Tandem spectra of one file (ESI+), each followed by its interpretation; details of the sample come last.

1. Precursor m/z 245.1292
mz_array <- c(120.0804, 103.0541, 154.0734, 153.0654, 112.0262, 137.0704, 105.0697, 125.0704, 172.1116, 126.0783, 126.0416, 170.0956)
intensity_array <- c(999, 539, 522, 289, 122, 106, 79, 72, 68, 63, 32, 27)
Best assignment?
Ion formula C14H17N2O2+; adduct and structure open. Likely class: Carboxylic acids and derivatives. (p = 1.00). Elutes at 440 s.
Peak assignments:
m/z 103.0541 C8H7+
m/z 105.0697 C8H9+
m/z 120.0804 C8H10N+
m/z 125.0704 C6H9N2O+
m/z 137.0704 C7H9N2O+
m/z 153.0654 C7H9N2O2+
m/z 172.1116 C12H14N+

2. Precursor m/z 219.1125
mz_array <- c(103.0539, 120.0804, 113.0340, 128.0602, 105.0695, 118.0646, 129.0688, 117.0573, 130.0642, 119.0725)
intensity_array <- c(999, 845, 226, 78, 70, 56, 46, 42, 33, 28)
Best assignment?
C12H15N2O2+; most likely C12H14N2O2 as [M+H]+. No structure assigned. Likely class: Carboxylic acids and derivatives. (p = 0.99). Elutes at 398 s.
Possible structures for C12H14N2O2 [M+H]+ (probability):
Cyclo(L-Phe-Ala), CC1NC(=O)C(Cc2ccccc2)NC1=O 15%
not listed 85%
Peak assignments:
m/z 103.0539 C8H7+
m/z 105.0695 C8H9+
m/z 113.0340 C4H5N2O2+
m/z 118.0646 C8H8N+
m/z 120.0804 C8H10N+
m/z 129.0688 C10H9+

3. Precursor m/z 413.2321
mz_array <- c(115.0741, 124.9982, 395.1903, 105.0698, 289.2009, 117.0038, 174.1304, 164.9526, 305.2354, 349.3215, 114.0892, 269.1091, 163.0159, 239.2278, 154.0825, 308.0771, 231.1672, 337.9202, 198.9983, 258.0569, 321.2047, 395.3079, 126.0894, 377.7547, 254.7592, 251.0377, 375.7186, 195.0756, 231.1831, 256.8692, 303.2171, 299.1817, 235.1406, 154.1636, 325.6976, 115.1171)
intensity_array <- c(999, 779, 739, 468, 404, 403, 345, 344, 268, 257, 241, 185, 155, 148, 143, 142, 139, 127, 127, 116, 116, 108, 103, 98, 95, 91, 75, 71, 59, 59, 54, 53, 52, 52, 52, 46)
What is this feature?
No confident match or formula. Elutes at 949 s.

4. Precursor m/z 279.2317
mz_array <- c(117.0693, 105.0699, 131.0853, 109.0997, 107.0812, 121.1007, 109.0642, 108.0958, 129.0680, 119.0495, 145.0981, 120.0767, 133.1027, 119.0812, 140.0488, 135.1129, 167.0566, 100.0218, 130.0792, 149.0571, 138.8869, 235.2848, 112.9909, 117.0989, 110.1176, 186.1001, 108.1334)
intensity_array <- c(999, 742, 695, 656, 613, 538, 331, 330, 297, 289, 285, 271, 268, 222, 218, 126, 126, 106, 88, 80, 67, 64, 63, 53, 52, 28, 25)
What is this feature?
Ion formula C18H31O2+; adduct and structure open. (p = 1.00). Elutes at 988 s.
Peak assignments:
m/z 105.0699 C8H9+
m/z 109.0642 C7H9O+
m/z 109.0997 C8H13+
m/z 117.0693 C9H9+
m/z 119.0495 C8H7O+
m/z 121.1007 C9H13+
m/z 129.0680 C10H9+
m/z 131.0853 C10H11+

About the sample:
Study organism: Environmental
Instrument: Agilent 6545 LC/Q-TOF
Sample metadata: treatment: Rifabutin; medium: GAM medium
Title: Drug metabolism by the human gut microbiome
Tags: Human microbiome, drug metabolism
